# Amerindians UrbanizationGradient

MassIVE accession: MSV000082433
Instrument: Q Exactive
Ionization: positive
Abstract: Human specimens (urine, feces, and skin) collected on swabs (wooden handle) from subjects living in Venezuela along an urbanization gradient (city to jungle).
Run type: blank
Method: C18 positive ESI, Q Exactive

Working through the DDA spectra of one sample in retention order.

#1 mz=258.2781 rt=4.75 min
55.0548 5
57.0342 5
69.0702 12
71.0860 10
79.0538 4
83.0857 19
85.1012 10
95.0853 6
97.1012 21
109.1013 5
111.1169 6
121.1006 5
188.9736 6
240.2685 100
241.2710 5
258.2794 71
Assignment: Ion C16H36NO+, likely [M+H]+ of C16H35NO; structure open. Confidence 0.96.
Fragment ions: 55.0548: C4H7+; 57.0342: C3H5O+; 69.0702: C5H9+; 71.0860: C5H11+; 83.0857: C6H11+; 85.1012: C6H13+; 95.0853: C7H11+; 97.1012: C7H13+; 109.1013: C8H13+; 111.1169: C8H15+; 240.2685: C16H34N+ loss of H2O; 258.2794: C16H36NO+ (precursor)
Ranked candidates for C16H35NO [M+H]+: 1-aminohexadecan-2-ol, CCCCCCCCCCCCCCC(O)CN, p=0.22; CCCCCCCCCCCCC(O)CCCN (in silico), p=0.03; other, p=0.75

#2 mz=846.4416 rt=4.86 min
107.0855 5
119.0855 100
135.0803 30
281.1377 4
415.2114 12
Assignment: No annotation.

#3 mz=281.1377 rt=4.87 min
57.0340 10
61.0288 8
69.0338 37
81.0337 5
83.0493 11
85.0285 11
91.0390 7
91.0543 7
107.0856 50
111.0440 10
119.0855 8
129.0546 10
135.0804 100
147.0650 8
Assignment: The ion is C15H21O5+. Confidence 1.00.
Fragment ions: 57.0340: C3H5O+; 61.0288: C2H5O2+; 69.0338: C4H5O+; 81.0337: C5H5O+; 83.0493: C5H7O+; 85.0285: C4H5O2+; 91.0390: C3H7O3+; 91.0543: C7H7+; 107.0856: C8H11+; 111.0440: C6H7O2+; 119.0855: C9H11+; 129.0546: C6H9O3+; 135.0804: C9H11O+; 147.0650: C6H11O4+
Ranked candidates for C15H22O6 [M+H-H2O]+: Cc1ccc(C2OC(CO)C(O)C(C(O)CO)O2)cc1C, p=0.27; Cc1ccc(C2OCC(O)C(C(O)C(O)CO)O2)cc1C, p=0.09; Cc1ccc(C2OCC(O)C(C(O)C(O)CO)O2)c(C)c1, p=0.07; other, p=0.57

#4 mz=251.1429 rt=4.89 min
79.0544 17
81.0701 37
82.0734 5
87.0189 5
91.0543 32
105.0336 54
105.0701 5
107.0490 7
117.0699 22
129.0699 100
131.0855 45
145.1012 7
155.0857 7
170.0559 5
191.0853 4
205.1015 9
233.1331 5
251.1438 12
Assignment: The ion is C18H19O+. Confidence 0.99.
Fragment ions: 79.0544: C6H7+; 81.0701: C6H9+; 91.0543: C7H7+; 105.0336: C7H5O+; 105.0701: C8H9+; 107.0490: C7H7O+; 117.0699: C9H9+; 129.0699: C10H9+; 131.0855: C10H11+; 145.1012: C11H13+; 155.0857: C12H11+ loss of C6H8O; 191.0853: C15H11+ loss of C3H8O; 205.1015: C16H13+ loss of C2H6O; 233.1331: C18H17+ loss of H2O; 251.1438: C18H19O+ (precursor)

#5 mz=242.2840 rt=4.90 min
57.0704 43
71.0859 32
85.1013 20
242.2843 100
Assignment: The ion is C16H36N+. Likely class: Organonitrogen compounds. Confidence 1.00.
Fragment ions: 57.0704: C4H9+; 71.0859: C5H11+; 85.1013: C6H13+; 242.2843: C16H36N+ (precursor)

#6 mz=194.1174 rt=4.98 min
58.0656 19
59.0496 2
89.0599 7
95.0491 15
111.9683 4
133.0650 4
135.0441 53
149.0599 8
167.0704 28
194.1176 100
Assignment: The ion is C11H16NO2+. Confidence 0.97.
Fragment ions: 58.0656: C3H8N+; 59.0496: C3H7O+; 95.0491: C6H7O+ loss of C5H9NO; 133.0650: C9H9O+ loss of C2H7NO; 135.0441: C8H7O2+ loss of C3H9N; 149.0599: C9H9O2+ loss of C2H7N; 194.1176: C11H16NO2+ (precursor)

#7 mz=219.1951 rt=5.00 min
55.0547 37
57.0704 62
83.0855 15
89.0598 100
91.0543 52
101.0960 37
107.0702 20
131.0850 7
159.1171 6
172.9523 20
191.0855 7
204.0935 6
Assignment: Ion C12H27O3+, likely [M+H]+ of C12H26O3; structure open. Confidence 1.00.
Fragment ions: 55.0547: C4H7+; 57.0704: C4H9+; 83.0855: C6H11+; 101.0960: C6H13O+; 107.0702: C4H11O3+
Ranked candidates for C12H26O3 [M+H]+: 1-[2-(2-butoxyethoxy)ethoxy]butane, CCCCOCCOCCOCCCC, p=0.38; other, p=0.62

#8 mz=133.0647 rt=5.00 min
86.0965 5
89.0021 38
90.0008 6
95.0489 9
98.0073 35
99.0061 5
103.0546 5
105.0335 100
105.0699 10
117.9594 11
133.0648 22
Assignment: The ion is C9H9O+. Confidence 1.00.
Fragment ions: 95.0489: C6H7O+ loss of C3H2; 103.0546: C8H7+ loss of CH2O; 105.0335: C7H5O+ loss of C2H4; 105.0699: C8H9+ loss of CO; 133.0648: C9H9O+ (precursor)

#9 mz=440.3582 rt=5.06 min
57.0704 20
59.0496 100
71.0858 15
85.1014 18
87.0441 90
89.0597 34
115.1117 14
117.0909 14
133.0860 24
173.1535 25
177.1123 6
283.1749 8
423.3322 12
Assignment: Ion C22H50NO7+, likely [M+NH4]+ of C22H46O7; structure open. Confidence 0.98.
Fragment ions: 57.0704: C4H9+; 59.0496: C3H7O+; 71.0858: C5H11+; 85.1014: C6H13+; 87.0441: C4H7O2+; 89.0597: C4H9O2+; 115.1117: C7H15O+; 117.0909: C6H13O2+; 133.0860: C6H13O3+; 173.1535: C10H21O2+; 177.1123: C8H17O4+; 283.1749: C12H27O7+; 423.3322: C22H47O7+ loss of NH3
Ranked candidates for C22H46O7 [M+NH4]+: CCCCCCCCCCOCCOCCOCCOCCOCCOCCO, p=0.44; CC(C)CCCCCCCOCCOCCOCCOCCOCCOCCO, p=0.07; other, p=0.49

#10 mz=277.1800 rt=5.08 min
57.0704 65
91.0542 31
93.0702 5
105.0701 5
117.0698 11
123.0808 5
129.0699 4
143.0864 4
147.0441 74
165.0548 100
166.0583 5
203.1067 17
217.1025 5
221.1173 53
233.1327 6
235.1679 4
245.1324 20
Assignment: The ion is C17H25O3+. Confidence 1.00.
Fragment ions: 57.0704: C4H9+; 91.0542: C7H7+; 93.0702: C7H9+; 105.0701: C8H9+; 117.0698: C9H9+; 123.0808: C8H11O+; 129.0699: C10H9+; 143.0864: C11H11+; 147.0441: C9H7O2+; 165.0548: C9H9O3+; 203.1067: C13H15O2+ loss of C4H10O; 221.1173: C13H17O3+ loss of C4H8

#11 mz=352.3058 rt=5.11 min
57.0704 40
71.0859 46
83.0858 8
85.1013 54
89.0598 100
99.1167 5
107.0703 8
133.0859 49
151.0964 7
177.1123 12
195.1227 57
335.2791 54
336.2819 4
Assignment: Ion C18H42NO5+, likely [M+NH4]+ of C18H38O5; structure open. Confidence 0.96.
Fragment ions: 57.0704: C4H9+; 71.0859: C5H11+; 83.0858: C6H11+; 85.1013: C6H13+; 99.1167: C7H15+; 107.0703: C4H11O3+; 151.0964: C6H15O4+; 195.1227: C8H19O5+; 335.2791: C18H39O5+ loss of NH3
Ranked candidates for C18H38O5 [M+NH4]+: 2-[2-[2-(2-decoxyethoxy)ethoxy]ethoxy]ethanol, CCCCCCCCCCOCCOCCOCCOCCO, p=0.37; 2-[2-[2-[2-(8-methylnonoxy)ethoxy]ethoxy]ethoxy]ethanol, CC(C)CCCCCCCOCCOCCOCCOCCO, p=0.05; other, p=0.58

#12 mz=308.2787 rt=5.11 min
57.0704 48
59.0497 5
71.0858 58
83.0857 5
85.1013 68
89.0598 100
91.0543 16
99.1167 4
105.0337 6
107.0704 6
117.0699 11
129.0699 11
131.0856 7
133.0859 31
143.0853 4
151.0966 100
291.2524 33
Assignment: Ion C16H38NO4+, likely [M+NH4]+ of C16H34O4; structure open. Likely class: Organooxygen compounds. Confidence 0.95.
Fragment ions: 57.0704: C4H9+; 59.0497: C3H7O+; 71.0858: C5H11+; 83.0857: C6H11+; 85.1013: C6H13+; 91.0543: C7H7+; 99.1167: C7H15+; 107.0704: C4H11O3+; 151.0966: C6H15O4+; 291.2524: C16H35O4+ loss of NH3
Ranked candidates for C16H34O4 [M+NH4]+: 2-[2-(2-decoxyethoxy)ethoxy]ethanol, CCCCCCCCCCOCCOCCOCCO, p=0.49; 2-[2-[2-(8-methylnonoxy)ethoxy]ethoxy]ethanol, CC(C)CCCCCCCOCCOCCOCCO, p=0.14; 2-[2-[2-(3-methylnonoxy)ethoxy]ethoxy]ethanol, CCCCCCC(C)CCOCCOCCOCCO, p=0.06; 2-[2-[2-(7-methylnonoxy)ethoxy]ethoxy]ethanol, CCC(C)CCCCCCOCCOCCOCCO, p=0.04; other, p=0.27

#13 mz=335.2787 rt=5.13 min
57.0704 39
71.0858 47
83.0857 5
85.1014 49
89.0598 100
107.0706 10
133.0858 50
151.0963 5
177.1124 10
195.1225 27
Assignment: The ion is C18H39O5+. Confidence 1.00.
Fragment ions: 57.0704: C4H9+; 71.0858: C5H11+; 83.0857: C6H11+; 85.1014: C6H13+; 107.0706: C4H11O3+; 151.0963: C6H15O4+; 195.1225: C8H19O5+

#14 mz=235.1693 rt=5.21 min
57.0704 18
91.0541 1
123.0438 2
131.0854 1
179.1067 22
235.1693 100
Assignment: The ion is C15H23O2+. Confidence 1.00.
Fragment ions: 57.0704: C4H9+; 91.0541: C7H7+; 123.0438: C7H7O2+; 131.0854: C10H11+; 179.1067: C11H15O2+ loss of C4H8; 235.1693: C15H23O2+ (precursor)

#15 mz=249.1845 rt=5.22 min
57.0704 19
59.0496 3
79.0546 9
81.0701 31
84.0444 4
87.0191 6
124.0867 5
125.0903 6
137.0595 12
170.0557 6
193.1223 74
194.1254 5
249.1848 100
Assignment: Ion C16H25O2+, likely [M+H]+ of C16H24O2; structure open. Confidence 0.97.
Fragment ions: 57.0704: C4H9+; 59.0496: C3H7O+; 79.0546: C6H7+; 81.0701: C6H9+; 137.0595: C8H9O2+; 193.1223: C12H17O2+ loss of C4H8; 249.1848: C16H25O2+ (precursor)
Ranked candidates for C16H24O2 [M+H]+: 3',5'-Bis(tert-butyl)-4'-hydroxyacetophenone, CC(=O)c1cc(C(C)(C)C)c(O)c(C(C)(C)C)c1, p=0.36; other, p=0.64

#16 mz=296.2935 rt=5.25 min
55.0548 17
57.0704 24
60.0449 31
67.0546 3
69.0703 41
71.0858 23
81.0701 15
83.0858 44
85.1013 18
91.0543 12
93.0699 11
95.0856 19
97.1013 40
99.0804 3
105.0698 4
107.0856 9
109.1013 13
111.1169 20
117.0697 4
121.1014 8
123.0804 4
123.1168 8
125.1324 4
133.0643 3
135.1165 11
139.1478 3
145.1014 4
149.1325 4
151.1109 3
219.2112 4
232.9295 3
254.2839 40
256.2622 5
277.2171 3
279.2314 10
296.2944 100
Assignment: The ion is C19H38NO+. Confidence 0.98.
Fragment ions: 55.0548: C4H7+; 57.0704: C4H9+; 60.0449: C2H6NO+; 67.0546: C5H7+; 69.0703: C5H9+; 71.0858: C5H11+; 81.0701: C6H9+; 83.0858: C6H11+; 85.1013: C6H13+; 91.0543: C7H7+; 93.0699: C7H9+; 95.0856: C7H11+; 97.1013: C7H13+; 99.0804: C6H11O+; 105.0698: C8H9+; 107.0856: C8H11+; 109.1013: C8H13+; 111.1169: C8H15+; 121.1014: C9H13+; 123.0804: C8H11O+; 123.1168: C9H15+; 125.1324: C9H17+; 135.1165: C10H15+; 139.1478: C10H19+; 149.1325: C11H17+; 151.1109: C10H15O+; 219.2112: C16H27+ loss of C3H11NO; 254.2839: C17H36N+ loss of C2H2O; 296.2944: C19H38NO+ (precursor)

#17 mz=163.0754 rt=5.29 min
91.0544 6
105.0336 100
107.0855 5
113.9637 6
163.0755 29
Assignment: The ion is C10H11O2+. Confidence 1.00.
Fragment ions: 91.0544: C7H7+ loss of C3H4O2; 105.0336: C7H5O+ loss of C3H6O; 107.0855: C8H11+ loss of C2O2; 163.0755: C10H11O2+ (precursor)

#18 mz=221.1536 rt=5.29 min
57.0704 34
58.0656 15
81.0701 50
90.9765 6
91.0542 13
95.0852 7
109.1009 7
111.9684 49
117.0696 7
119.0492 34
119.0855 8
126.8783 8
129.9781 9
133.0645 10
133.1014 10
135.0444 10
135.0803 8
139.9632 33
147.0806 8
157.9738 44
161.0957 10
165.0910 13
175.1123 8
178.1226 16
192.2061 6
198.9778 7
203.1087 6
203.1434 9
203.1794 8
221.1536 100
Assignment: The ion is C14H21O2+. Confidence 0.99.
Fragment ions: 57.0704: C4H9+; 81.0701: C6H9+; 91.0542: C7H7+; 95.0852: C7H11+; 109.1009: C8H13+; 117.0696: C9H9+; 119.0492: C8H7O+; 119.0855: C9H11+; 133.0645: C9H9O+ loss of C5H12O; 133.1014: C10H13+ loss of C4H8O2; 135.0444: C8H7O2+ loss of C6H14; 135.0803: C9H11O+ loss of C5H10O; 147.0806: C10H11O+ loss of C4H10O; 161.0957: C11H13O+ loss of C3H8O; 165.0910: C10H13O2+ loss of C4H8; 175.1123: C12H15O+ loss of C2H6O; 203.1434: C14H19O+ loss of H2O; 221.1536: C14H21O2+ (precursor)
